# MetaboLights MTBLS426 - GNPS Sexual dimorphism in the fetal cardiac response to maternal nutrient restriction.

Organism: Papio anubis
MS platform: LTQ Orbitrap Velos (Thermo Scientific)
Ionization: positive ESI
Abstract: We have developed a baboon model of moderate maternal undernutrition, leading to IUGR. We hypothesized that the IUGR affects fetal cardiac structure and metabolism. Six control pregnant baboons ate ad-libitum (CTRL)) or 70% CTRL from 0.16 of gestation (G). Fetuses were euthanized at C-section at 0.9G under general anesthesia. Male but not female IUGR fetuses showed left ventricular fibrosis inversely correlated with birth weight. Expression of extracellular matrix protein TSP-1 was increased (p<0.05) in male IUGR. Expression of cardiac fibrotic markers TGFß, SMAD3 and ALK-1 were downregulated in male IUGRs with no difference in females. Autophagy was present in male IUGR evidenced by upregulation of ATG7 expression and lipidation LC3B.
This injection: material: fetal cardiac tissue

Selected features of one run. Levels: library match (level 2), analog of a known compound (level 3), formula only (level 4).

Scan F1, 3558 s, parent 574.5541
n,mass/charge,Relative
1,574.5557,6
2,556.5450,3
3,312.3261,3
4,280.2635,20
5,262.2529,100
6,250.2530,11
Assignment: Composition C38H72NO2+; not identified further. Likely class: Fatty Acyls.

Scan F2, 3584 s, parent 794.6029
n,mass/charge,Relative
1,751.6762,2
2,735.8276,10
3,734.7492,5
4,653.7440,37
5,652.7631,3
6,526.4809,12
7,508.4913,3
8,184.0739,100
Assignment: Lipid: PC O-38:5 (C46H84NO7P, [M+H]+).

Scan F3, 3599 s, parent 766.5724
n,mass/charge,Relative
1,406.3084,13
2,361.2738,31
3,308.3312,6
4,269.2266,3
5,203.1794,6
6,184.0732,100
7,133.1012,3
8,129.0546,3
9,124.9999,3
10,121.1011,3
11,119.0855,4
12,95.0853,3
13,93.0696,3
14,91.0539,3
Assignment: ether phosphatidylcholine; PC O-36:5; C44H80NO7P; [M+H]+.

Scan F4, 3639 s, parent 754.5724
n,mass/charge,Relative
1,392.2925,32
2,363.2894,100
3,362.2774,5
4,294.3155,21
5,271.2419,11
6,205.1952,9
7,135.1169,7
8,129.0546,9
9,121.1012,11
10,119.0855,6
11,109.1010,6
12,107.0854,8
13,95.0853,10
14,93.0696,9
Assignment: Composition C43H81NO7P+; not identified further. Likely class: Glycerophospholipids.

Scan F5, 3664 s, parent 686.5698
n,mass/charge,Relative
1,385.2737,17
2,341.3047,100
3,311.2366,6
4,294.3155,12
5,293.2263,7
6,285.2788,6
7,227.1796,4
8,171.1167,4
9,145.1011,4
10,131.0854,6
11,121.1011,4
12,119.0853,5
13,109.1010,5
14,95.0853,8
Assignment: DG 18:0_22:6, C43H72O5, [M+NH4]+ (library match). Chain lengths come from the fragments; sn-positions and double-bond positions are open.

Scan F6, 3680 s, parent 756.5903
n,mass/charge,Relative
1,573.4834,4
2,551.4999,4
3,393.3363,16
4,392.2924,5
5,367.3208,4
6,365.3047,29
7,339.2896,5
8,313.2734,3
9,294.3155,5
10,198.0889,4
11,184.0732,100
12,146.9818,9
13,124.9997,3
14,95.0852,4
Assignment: Composition C43H83NO7P+; not identified further. Likely class: Glycerophospholipids.

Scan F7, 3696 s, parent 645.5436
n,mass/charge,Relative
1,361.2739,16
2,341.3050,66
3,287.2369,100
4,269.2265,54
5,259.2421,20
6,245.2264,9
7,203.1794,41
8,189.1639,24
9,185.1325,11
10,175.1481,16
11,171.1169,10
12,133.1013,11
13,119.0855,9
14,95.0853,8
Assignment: Likely formula C41H72O5 ([M+H]+, ion C41H73O5+).

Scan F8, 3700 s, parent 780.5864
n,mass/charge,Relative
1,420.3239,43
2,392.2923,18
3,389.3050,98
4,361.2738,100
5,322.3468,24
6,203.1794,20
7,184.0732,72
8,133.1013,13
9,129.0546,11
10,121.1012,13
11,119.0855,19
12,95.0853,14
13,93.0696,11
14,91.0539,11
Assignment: Composition C45H83NO7P+; not identified further.

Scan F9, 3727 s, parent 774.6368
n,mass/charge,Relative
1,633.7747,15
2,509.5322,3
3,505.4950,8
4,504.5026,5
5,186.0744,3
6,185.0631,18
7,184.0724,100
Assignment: [M+H]+ of PC O-36:1, C44H88NO7P (rule-based lipid annotation). Only the total of carbons and double bonds is known.

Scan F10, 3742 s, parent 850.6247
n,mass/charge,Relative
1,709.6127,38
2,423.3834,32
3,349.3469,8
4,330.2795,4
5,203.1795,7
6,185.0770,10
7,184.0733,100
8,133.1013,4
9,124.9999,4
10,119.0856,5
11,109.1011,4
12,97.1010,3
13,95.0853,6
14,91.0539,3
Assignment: Composition C49H89NO8P+; not identified further.

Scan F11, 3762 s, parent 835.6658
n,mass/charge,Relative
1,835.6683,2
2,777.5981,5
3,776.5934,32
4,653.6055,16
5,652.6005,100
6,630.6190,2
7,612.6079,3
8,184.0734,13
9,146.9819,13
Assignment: Likely formula C47H93N2O6P ([M+Na]+, ion C47H93N2NaO6P+).

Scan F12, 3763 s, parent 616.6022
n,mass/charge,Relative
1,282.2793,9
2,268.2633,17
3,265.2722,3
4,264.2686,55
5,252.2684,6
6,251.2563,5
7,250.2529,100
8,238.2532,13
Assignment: Level 3: Cer 41:2;O2 | C41H79NO3 | [M+H-H2O]+. Sum composition; the individual chains are not resolved.
